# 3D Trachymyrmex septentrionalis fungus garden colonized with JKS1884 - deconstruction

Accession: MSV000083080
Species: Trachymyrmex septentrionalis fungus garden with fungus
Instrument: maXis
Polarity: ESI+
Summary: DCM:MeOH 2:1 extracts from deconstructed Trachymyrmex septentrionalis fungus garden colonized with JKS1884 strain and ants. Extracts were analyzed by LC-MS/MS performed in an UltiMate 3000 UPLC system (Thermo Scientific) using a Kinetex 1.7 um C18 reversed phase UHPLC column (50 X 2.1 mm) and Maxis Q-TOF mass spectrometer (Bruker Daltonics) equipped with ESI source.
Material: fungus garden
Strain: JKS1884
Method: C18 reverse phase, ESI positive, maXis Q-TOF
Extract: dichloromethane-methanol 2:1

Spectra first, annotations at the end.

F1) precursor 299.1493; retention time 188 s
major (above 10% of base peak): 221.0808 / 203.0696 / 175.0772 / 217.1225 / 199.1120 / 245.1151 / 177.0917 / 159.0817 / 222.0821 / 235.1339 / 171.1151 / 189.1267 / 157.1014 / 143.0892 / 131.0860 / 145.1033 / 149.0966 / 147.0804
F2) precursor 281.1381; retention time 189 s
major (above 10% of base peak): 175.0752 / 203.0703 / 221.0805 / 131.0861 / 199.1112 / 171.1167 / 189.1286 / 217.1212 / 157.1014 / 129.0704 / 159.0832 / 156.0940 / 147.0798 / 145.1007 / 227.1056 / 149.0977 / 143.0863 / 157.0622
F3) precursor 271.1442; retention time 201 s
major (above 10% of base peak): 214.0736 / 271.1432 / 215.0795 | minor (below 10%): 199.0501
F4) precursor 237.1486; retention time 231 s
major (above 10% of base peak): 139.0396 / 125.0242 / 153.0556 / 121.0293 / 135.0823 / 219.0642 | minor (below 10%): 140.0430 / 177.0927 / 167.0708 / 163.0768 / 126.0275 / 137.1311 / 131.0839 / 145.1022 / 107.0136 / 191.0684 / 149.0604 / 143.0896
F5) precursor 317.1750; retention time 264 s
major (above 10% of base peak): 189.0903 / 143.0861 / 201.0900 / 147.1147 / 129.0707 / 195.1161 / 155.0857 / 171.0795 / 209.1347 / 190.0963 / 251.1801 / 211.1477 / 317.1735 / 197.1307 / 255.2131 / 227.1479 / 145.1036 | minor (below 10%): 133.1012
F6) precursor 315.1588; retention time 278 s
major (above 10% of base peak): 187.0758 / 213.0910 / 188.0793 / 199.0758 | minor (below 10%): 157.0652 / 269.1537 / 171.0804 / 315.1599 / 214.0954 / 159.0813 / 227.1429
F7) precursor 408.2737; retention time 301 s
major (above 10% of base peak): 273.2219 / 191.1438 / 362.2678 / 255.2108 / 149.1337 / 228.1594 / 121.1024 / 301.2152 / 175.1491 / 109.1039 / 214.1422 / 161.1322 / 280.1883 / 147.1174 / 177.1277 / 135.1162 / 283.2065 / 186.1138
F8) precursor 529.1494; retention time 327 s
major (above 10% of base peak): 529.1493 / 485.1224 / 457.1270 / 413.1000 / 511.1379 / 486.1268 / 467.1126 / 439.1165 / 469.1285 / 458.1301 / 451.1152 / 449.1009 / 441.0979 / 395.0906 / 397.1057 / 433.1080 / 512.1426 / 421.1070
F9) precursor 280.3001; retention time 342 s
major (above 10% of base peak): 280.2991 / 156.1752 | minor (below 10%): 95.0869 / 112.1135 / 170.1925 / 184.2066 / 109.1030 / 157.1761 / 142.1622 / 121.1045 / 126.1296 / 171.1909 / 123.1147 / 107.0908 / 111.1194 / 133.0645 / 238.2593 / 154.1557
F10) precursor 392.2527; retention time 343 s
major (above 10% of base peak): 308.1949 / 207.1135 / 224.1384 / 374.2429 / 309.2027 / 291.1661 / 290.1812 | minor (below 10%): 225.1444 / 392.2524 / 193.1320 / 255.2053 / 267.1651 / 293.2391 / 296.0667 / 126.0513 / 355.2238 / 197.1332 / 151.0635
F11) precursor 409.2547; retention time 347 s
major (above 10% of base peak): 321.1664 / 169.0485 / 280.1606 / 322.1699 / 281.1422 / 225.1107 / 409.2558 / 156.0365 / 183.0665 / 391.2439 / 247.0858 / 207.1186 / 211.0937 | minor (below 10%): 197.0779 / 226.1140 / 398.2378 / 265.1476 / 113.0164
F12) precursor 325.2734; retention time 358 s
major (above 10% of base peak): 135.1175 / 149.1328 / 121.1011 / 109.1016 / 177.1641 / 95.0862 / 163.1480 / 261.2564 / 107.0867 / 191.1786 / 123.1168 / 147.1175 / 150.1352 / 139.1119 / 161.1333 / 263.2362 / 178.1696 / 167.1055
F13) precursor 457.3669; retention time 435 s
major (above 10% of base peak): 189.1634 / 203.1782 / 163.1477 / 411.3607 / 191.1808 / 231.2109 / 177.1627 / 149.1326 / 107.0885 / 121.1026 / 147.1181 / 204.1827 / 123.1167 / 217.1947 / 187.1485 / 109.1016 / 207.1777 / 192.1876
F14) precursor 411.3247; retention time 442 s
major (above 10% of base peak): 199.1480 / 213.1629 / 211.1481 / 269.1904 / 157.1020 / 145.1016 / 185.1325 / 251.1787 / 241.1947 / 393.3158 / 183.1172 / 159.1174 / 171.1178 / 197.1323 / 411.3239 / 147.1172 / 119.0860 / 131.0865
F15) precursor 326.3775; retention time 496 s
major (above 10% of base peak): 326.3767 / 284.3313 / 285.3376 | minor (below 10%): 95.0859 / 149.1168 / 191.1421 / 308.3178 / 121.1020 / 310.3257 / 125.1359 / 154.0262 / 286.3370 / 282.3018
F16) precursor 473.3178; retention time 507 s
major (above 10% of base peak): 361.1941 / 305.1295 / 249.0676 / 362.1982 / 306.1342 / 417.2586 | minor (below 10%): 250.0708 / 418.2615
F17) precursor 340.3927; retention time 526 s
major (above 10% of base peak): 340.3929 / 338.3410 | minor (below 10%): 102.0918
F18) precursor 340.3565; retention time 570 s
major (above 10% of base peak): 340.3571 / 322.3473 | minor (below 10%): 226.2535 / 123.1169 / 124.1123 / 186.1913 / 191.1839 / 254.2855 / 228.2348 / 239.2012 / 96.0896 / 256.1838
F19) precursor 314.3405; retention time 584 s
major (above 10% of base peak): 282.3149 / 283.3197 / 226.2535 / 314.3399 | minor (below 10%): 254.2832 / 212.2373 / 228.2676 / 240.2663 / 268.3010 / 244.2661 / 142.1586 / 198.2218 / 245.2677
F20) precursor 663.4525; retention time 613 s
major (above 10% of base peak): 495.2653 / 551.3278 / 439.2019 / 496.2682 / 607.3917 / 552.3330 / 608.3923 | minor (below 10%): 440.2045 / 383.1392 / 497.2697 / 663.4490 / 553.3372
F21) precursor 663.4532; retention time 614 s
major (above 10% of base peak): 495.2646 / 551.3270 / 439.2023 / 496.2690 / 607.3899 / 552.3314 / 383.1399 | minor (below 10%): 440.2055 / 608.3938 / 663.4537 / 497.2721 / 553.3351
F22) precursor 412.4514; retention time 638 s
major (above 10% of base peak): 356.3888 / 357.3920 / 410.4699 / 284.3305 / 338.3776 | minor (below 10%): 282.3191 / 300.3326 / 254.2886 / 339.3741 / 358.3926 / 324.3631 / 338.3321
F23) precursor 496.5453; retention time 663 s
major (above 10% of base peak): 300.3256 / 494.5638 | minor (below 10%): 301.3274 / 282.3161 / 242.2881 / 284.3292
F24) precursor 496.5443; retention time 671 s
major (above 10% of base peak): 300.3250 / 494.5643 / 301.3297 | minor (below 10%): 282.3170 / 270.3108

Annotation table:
F1 (299.1493): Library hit: Hydroheptilidic-acid; C15H22O6; [M+H]+; CC(C)C1CCC2(O)COC(=O)C2C1C=C(CO)C(=O)O.
Assigned peaks: 131.0860 = C10H11+; 147.0804 = C10H11O+; 149.0966 = C10H13O+; 157.1014 = C12H13+; 177.0917 = C11H13O2+; 189.1267 = C13H17O+; 199.1120 = C14H15O+; 203.0696 = C12H11O3+; 217.1225 = C14H17O2+; 221.0808 = C12H13O4+; 235.1339 = C14H19O3+
F2 (281.1381): Likely formula C15H20O5 ([M+H]+, ion C15H21O5+).
Candidates for C15H20O5 [M+H]+, with the chance of each: Koningic acid, CC(C)C1CCC2(CO2)C2C(=O)OCC(C(=O)O)=CC12: 0.16; CC(C)C1CCC2=C(C(=O)OC2)C1C=C(CO)C(=O)O: 0.12; none of these: 0.72
Assigned peaks: 129.0704 = C10H9+; 131.0861 = C10H11+; 143.0863 = C11H11+; 145.1007 = C11H13+; 147.0798 = C10H11O+; 156.0940 = C12H12+•; 157.1014 = C12H13+; 171.1167 = C13H15+; 175.0752 = C11H11O2+; 199.1112 = C14H15O+; 203.0703 = C12H11O3+; 221.0805 = C12H13O4+
F3 (271.1442): Neutral formula C16H18N2O2 ([M+H]+); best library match Quinolactacin A, SMILES CCC(C)C1NC(=O)c2c1n(C)c1ccccc1c2=O.
Assigned peaks: 199.0501 = C11H7N2O2+; 214.0736 = C12H10N2O2+•; 271.1432 = precursor
F4 (237.1486): Likely formula C14H20O3 ([M+H]+, ion C14H21O3+).
Candidates for C14H20O3 [M+H]+, with the chance of each: 3-[(E)-dec-1-enyl]furan-2,5-dione, CCCCCCCCC=CC1=CC(=O)OC1=O: 0.19; 3-(8-methylnon-1-enyl)furan-2,5-dione, CC(C)CCCCCC=CC1=CC(=O)OC1=O: 0.04; none of these: 0.77
Assigned peaks: 121.0293 = C7H5O2+; 125.0242 = C6H5O3+; 139.0396 = C7H7O3+; 145.1022 = C11H13+; 149.0604 = C9H9O2+; 153.0556 = C8H9O3+; 167.0708 = C9H11O3+
F5 (317.1750): Composition C19H25O4+; not identified further.
Assigned peaks: 129.0707 = C10H9+; 133.1012 = C10H13+; 143.0861 = C11H11+; 155.0857 = C12H11+; 189.0903 = C12H13O2+; 195.1161 = C15H15+; 211.1477 = C16H19+; 317.1735 = precursor
F6 (315.1588): Composition C19H23O4+; not identified further.
Assigned peaks: 157.0652 = C11H9O+; 171.0804 = C12H11O+; 187.0758 = C12H11O2+; 199.0758 = C13H11O2+; 213.0910 = C14H13O2+; 269.1537 = C18H21O2+; 315.1599 = precursor
F7 (408.2737): Likely formula C23H37NO5 ([M+H]+, ion C23H38NO5+).
Candidates for C23H37NO5 [M+H]+, with the chance of each: C=C1CCC2C(C)(C(=O)O)CCCC2(C)C1CCC(C)CC(=O)NC(C)C(=O)O (in silico): 0.09; C=C1CCC2C(C)(C(=O)NC(C)C(=O)O)CCCC2(C)C1CCC(C)CC(=O)O (in silico): 0.03; none of these: 0.88
Assigned peaks: 135.1162 = C10H15+; 147.1174 = C11H15+; 161.1322 = C12H17+; 175.1491 = C13H19+; 177.1277 = C12H17O+; 191.1438 = C13H19O+; 228.1594 = C12H22NO3+; 255.2108 = C19H27+; 273.2219 = C19H29O+; 283.2065 = C20H27O+; 301.2152 = C20H29O2+; 362.2678 = C22H36NO3+
F8 (529.1494): Likely formula C30H24O9 ([M+H]+, ion C30H25O9+).
Candidates, with the chance of each: Chrysoaphin-sl-1, CC1OC(C)C2OC3=CC(=O)c4c(O)c5c6c7c8c9c(c(O)c1c2c9c3c47)C(=O)CC8(O)OC6C(C)OC5C as [M+H]+: 0.26; xanthoaphin, CC1OC(C)C2OC3(O)CC(=O)c4c(O)c5c6c7c8c9c(c(O)c1c2c9c3c47)C(=O)CC8(O)OC6C(C)OC5C as [M+H-H2O]+: 0.12; none of these: 0.62
Assigned peaks: 395.0906 = C25H15O5+; 397.1057 = C25H17O5+; 421.1070 = C27H17O5+; 433.1080 = C28H17O5+; 439.1165 = C27H19O6+; 441.0979 = C26H17O7+; 449.1009 = C28H17O6+; 457.1270 = C27H21O7+; 467.1126 = C28H19O7+; 469.1285 = C28H21O7+; 485.1224 = C28H21O8+; 511.1379 = C30H23O8+; 529.1493 = precursor
F9 (280.3001): Composition C19H38N+; not identified further.
Assigned peaks: 156.1752 = C10H22N+; 184.2066 = C12H26N+; 280.2991 = precursor
F10 (392.2527): Unassigned.
F11 (409.2547): No confident match or formula.
F12 (325.2734): Likely formula C20H36O3 ([M+H]+, ion C20H37O3+).
Assigned peaks: 95.0862 = C7H11+; 109.1016 = C8H13+; 121.1011 = C9H13+; 123.1168 = C9H15+; 135.1175 = C10H15+; 139.1119 = C9H15O+; 147.1175 = C11H15+; 149.1328 = C11H17+; 161.1333 = C12H17+; 163.1480 = C12H19+; 177.1641 = C13H21+; 191.1786 = C14H23+; 263.2362 = C18H31O+
F13 (457.3669): Likely formula C30H48O3 ([M+H]+, ion C30H49O3+). Class: Prenol lipids.
Candidates for C30H48O3 [M+H]+, with the chance of each: Oleanolic acid, CC1(C)CCC2(C(=O)O)CCC3(C)C(=CCC4C5(C)CCC(O)C(C)(C)C5CCC43C)C2C1: 0.30; Ursolic acid, CC1CCC2(C(=O)O)CCC3(C)C(=CCC4C5(C)CCC(O)C(C)(C)C5CCC43C)C2C1C: 0.15; CC(C)=C1CCC2(C(=O)O)CCC3(C)C(CCC4C5(C)CCC(O)C(C)(C)C5CCC43C)C12: 0.08; 28-oxoallobetulin, CC1(C)CCC23CCC4(C)C(CCC5C6(C)CCC(O)C(C)(C)C6CCC54C)C2C1OC3=O: 0.04; Maprounic acid, CC1(C)CCC2(C(=O)O)CC=C3C(C)(CCC4C3(C)CCC3C(C)(C)C(O)CCC43C)C2C1: 0.03; none of these: 0.40
Assigned peaks: 109.1016 = C8H13+; 123.1167 = C9H15+; 149.1326 = C11H17+; 163.1477 = C12H19+; 187.1485 = C14H19+; 189.1634 = C14H21+; 217.1947 = C16H25+; 231.2109 = C17H27+; 411.3607 = C29H47O+
F14 (411.3247): Composition C28H43O2+; not identified further. Class: Steroids and steroid derivatives.
Assigned peaks: 119.0860 = C9H11+; 131.0865 = C10H11+; 145.1016 = C11H13+; 147.1172 = C11H15+; 157.1020 = C12H13+; 159.1174 = C12H15+; 171.1178 = C13H15+; 183.1172 = C14H15+; 185.1325 = C14H17+; 197.1323 = C15H17+; 199.1480 = C15H19+; 211.1481 = C16H19+; 213.1629 = C16H21+; 241.1947 = C18H25+; 251.1787 = C19H23+; 269.1904 = C19H25O+; 393.3158 = C28H41O+; 411.3239 = precursor
F15 (326.3775): Composition C22H48N+; not identified further. Class: Organonitrogen compounds.
Assigned peaks: 284.3313 = C19H42N+; 326.3767 = precursor
F16 (473.3178): Likely formula C29H45O3P ([M+H]+, ion C29H46O3P+). Class: Benzene and substituted derivatives.
Candidates for C29H45O3P [M+H]+, with the chance of each: CC(C)(C)c1ccc(OP(C)(=O)Oc2ccc(C(C)(C)C)cc2C(C)(C)C)c(C(C)(C)C)c1: 0.25; bis(2,4-ditert-butylphenyl) methyl phosphite, COP(Oc1ccc(C(C)(C)C)cc1C(C)(C)C)Oc1ccc(C(C)(C)C)cc1C(C)(C)C: 0.14; Cc1cc(C(C)(C)C)c(OP(O)Oc2ccc(C(C)(C)C)cc2C(C)(C)C)c(C(C)(C)C)c1: 0.11; none of these: 0.50
Assigned peaks: 249.0676 = C13H14O3P+; 305.1295 = C17H22O3P+; 361.1941 = C21H30O3P+
F17 (340.3927): No annotation.
F18 (340.3565): Composition C22H46NO+; not identified further.
Assigned peaks: 123.1169 = C9H15+; 124.1123 = C8H14N+; 226.2535 = C15H32N+; 254.2855 = C17H36N+; 322.3473 = C22H44N+; 340.3571 = precursor
F19 (314.3405): Likely formula C20H43NO ([M+H]+, ion C20H44NO+).
Assigned peaks: 212.2373 = C14H30N+; 226.2535 = C15H32N+; 254.2832 = C17H36N+; 282.3149 = C19H40N+; 314.3399 = precursor
F20 (663.4525): Tris(2,4-di-tert-butylphenyl)phosphate, C42H63O4P, [M+H]+, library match (level 2). SMILES CC(C)(C)c1ccc(OP(=O)(Oc2ccc(C(C)(C)C)cc2C(C)(C)C)Oc2ccc(C(C)(C)C)cc2C(C)(C)C)c(C(C)(C)C)c1. (Organic acids and derivatives > Organic phosphoric acids and derivatives).
Assigned peaks: 383.1392 = C22H24O4P+; 439.2019 = C26H32O4P+; 495.2653 = C30H40O4P+; 551.3278 = C34H48O4P+; 607.3917 = C38H56O4P+; 663.4490 = precursor
F21 (663.4532): Level 2: Tris(2,4-di-tert-butylphenyl)phosphate | C42H63O4P | [M+H]+ | CC(C)(C)c1ccc(OP(=O)(Oc2ccc(C(C)(C)C)cc2C(C)(C)C)Oc2ccc(C(C)(C)C)cc2C(C)(C)C)c(C(C)(C)C)c1 Regioisomers cannot be ruled out by MS2.
Assigned peaks: 383.1399 = C22H24O4P+; 439.2023 = C26H32O4P+; 495.2646 = C30H40O4P+; 551.3270 = C34H48O4P+; 607.3899 = C38H56O4P+; 663.4537 = precursor
F22 (412.4514): Composition C27H58NO+; not identified further.
Assigned peaks: 284.3305 = C19H42N+; 338.3776 = C23H48N+; 356.3888 = C23H50NO+
F23 (496.5453): Composition C33H70NO+; not identified further.
Assigned peaks: 282.3161 = C19H40N+; 300.3256 = C19H42NO+
F24 (496.5443): Composition C33H70NO+; not identified further.
Assigned peaks: 282.3170 = C19H40N+; 300.3250 = C19H42NO+
